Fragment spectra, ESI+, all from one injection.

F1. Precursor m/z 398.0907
276.0903 | 4 / 292.0854 | 5 / 298.0737 | 11 "C13H16NO5S+ loss of C4H4O3" / 316.0854 | 100 "C13H18NO6S+ loss of C4H2O2" / 328.0850 | 6 "C14H18NO6S+ loss of C3H2O2" / 334.0959 | 44 / 346.0964 | 5 / 360.0746 | 5 "C14H18NO8S+ loss of C3H2" / 370.0605 | 8 "C15H16NO8S+ loss of C2H4" / 398.0912 | 95 "precursor"
Assignment: Level 4: C17H20NO8S+. RT 11.5 min.

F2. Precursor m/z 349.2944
71.0858 | 18 "C5H11+" / 85.1013 | 18 "C6H13+" / 89.0598 | 100 / 107.0703 | 9 "C4H11O3+" / 123.0802 | 9 "C8H11O+" / 133.0859 | 38 / 151.0963 | 5 "C6H15O4+ loss of C13H26O" / 177.1116 | 5 / 179.1432 | 17 "C12H19O+ loss of C7H22O4" / 195.1228 | 26 "C8H19O5+ loss of C11H22"
Assignment: Ion C19H41O5+, likely [M+H]+ of C19H40O5; structure open. Likely class: Organooxygen compounds. RT 13.0 min.
Possible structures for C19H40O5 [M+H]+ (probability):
2-[2-[2-(2-undecoxyethoxy)ethoxy]ethoxy]ethanol, CCCCCCCCCCCOCCOCCOCCOCCO (0.30)
2-[2-[2-[2-(3-methyldecoxy)ethoxy]ethoxy]ethoxy]ethanol, CCCCCCCC(C)CCOCCOCCOCCOCCO (0.06)
2-[2-[2-[2-(2-methyldecoxy)ethoxy]ethoxy]ethoxy]ethanol, CCCCCCCCC(C)COCCOCCOCCOCCO (0.05)
2-[2-[2-[2-(9-methyldecoxy)ethoxy]ethoxy]ethoxy]ethanol, CC(C)CCCCCCCCOCCOCCOCCOCCO (0.04)
2-[2-[2-[2-(4-methyldecoxy)ethoxy]ethoxy]ethoxy]ethanol, CCCCCCC(C)CCCOCCOCCOCCOCCO (0.03)
other (0.52)

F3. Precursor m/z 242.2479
71.0858 | 100 "C5H11+ loss of C10H21NO" / 85.1011 | 53 "C6H13+ loss of C9H19NO" / 106.9864 | 7 / 184.8879 | 11 / 242.2474 | 40 "precursor"
Assignment: The ion is C15H32NO+. RT 13.3 min.

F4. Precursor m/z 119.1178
72.0811 | 12 "C4H10N+ loss of CH5NO" / 84.0809 | 12 "C5H10N+ loss of H2O + NH3" / 91.0544 | 7 / 96.9951 | 4 / 102.0914 | 100 "C5H12NO+ loss of NH3" / 119.1180 | 17 "precursor"
Assignment: Ion C5H15N2O+, likely [M+H]+ of C5H14N2O; structure open. RT 12.8 min.

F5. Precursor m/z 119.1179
72.0810 | 11 "C4H10N+ loss of CH5NO" / 84.0809 | 13 "C5H10N+ loss of H2O + NH3" / 91.0543 | 4 / 96.9952 | 2 / 102.0914 | 100 "C5H12NO+ loss of NH3" / 119.1180 | 19 "precursor"
Assignment: Ion C5H15N2O+, likely [M+H]+ of C5H14N2O; structure open. RT 13.4 min.

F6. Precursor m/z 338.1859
125.0710 | 37 "C6H9N2O+" / 141.0658 | 11 "C6H9N2O2+ loss of C14H15N" / 153.0659 | 100 "C7H9N2O2+ loss of C13H15N" / 270.1228 | 7 "C15H16N3O2+ loss of C5H8" / 282.1232 | 25 "C16H16N3O2+ loss of C4H8" / 338.1880 | 9 "precursor"
Assignment: Ion C20H24N3O2+, likely [M+H]+ of C20H23N3O2; structure open. RT 12.3 min.
Possible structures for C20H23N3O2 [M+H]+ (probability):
Astepyrazinol A, COc1nc(C)c(=O)[nH]c1Cc1c[nH]c2c(CC=C(C)C)cccc12 (0.50)
other (0.50)

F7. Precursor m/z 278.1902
84.0809 | 11 "C5H10N+ loss of C15H14" / 91.0542 | 43 "C7H7+ loss of C13H17N" / 105.0699 | 36 "C8H9+ loss of C12H15N" / 117.0699 | 34 "C9H9+ loss of C11H15N" / 155.0856 | 10 "C12H11+ loss of C8H13N" / 191.0851 | 19 "C15H11+ loss of C5H13N" / 205.1009 | 11 "C16H13+ loss of C4H11N" / 218.1090 | 11 "C17H14+•" / 233.1325 | 42 "C18H17+ loss of C2H7N" / 278.1897 | 100 "precursor"
Assignment: The ion is C20H24N+. RT 11.8 min.

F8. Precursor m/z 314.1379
184.1123 | 5 "C13H14N+ loss of C5H6O4" / 212.1072 | 11 "C14H14NO+ loss of C4H6O3" / 268.0966 | 80 "C16H14NO3+ loss of C2H6O" / 286.1070 | 100 "C16H16NO4+ loss of C2H4" / 296.3307 | 2
Assignment: C18H19NO4, seen as [M+H]+; assigned to Coumarin 314, CCOC(=O)c1cc2cc3c4c(c2oc1=O)CCCN4CCC3. Likely class: Coumarins and derivatives. RT 13.0 min.
Possible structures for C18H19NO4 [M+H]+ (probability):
Coumarin 314, CCOC(=O)c1cc2cc3c4c(c2oc1=O)CCCN4CCC3 (0.94)
other (0.06)

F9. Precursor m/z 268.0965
136.0618 | 7 / 184.1120 | 38 "C13H14N+ loss of C3O3" / 196.1124 | 1 / 212.1070 | 56 "C14H14NO+ loss of C2O2" / 240.1019 | 3 "C15H14NO2+ loss of CO" / 268.0965 | 100 "precursor"
Assignment: The ion is C16H14NO3+. Likely class: Coumarins and derivatives. Possibly formed in the source. RT 11.9 min.

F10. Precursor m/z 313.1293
184.1121 | 5 "C13H14N+ loss of C3H3N3O3" / 212.1069 | 21 "C14H14NO+ loss of C2H3N3O2" / 213.1148 | 16 "C14H15NO+•" / 240.1018 | 31 "C15H14NO2+ loss of CH3N3O" / 241.1096 | 39 "C15H15NO2+•" / 268.0964 | 76 / 284.0915 | 6 / 285.0986 | 20 "C14H13N4O3+ loss of C2H4" / 286.1068 | 75 "C14H14N4O3+•" / 313.1299 | 100 "precursor"
Assignment: Best formula C16H16N4O3 as [M+H]+; not identified further. RT 11.4 min.

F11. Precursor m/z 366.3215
71.0859 | 21 "C5H11+" / 85.1013 | 17 "C6H13+" / 89.0598 | 100 / 97.1013 | 3 / 107.0703 | 8 "C4H11O3+" / 133.0859 | 41 / 151.0964 | 7 "C6H15O4+" / 177.1120 | 12 / 195.1228 | 60 "C8H19O5+ loss of C11H25N" / 349.2951 | 28 "C19H41O5+ loss of NH3"
Assignment: Ion C19H44NO5+, likely [M+NH4]+ of C19H40O5; structure open. RT 13.0 min.
Possible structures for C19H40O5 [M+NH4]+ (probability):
2-[2-[2-(2-undecoxyethoxy)ethoxy]ethoxy]ethanol, CCCCCCCCCCCOCCOCCOCCOCCO (0.49)
other (0.51)

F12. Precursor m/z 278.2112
84.0809 | 6 "C5H10N+ loss of C12H18O2" / 91.0543 | 20 "C7H7+ loss of C10H21NO2" / 105.0698 | 17 "C8H9+ loss of C9H19NO2" / 117.0698 | 17 "C9H9+ loss of C8H19NO2" / 163.1118 | 13 "C11H15O+ loss of C6H13NO" / 191.0857 | 13 / 218.1091 | 8 / 219.1745 | 100 "C15H23O+ loss of C2H5NO" / 233.1328 | 16 / 236.1725 | 7
Assignment: The ion is C17H28NO2+. RT 12.4 min.

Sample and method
Mass spectrometer: Q Exactive
Method: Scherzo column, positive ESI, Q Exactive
Run type: pooled QC
Dataset: Tomato Endophyte Positive Mode
Keywords: Tomato, Endophyte
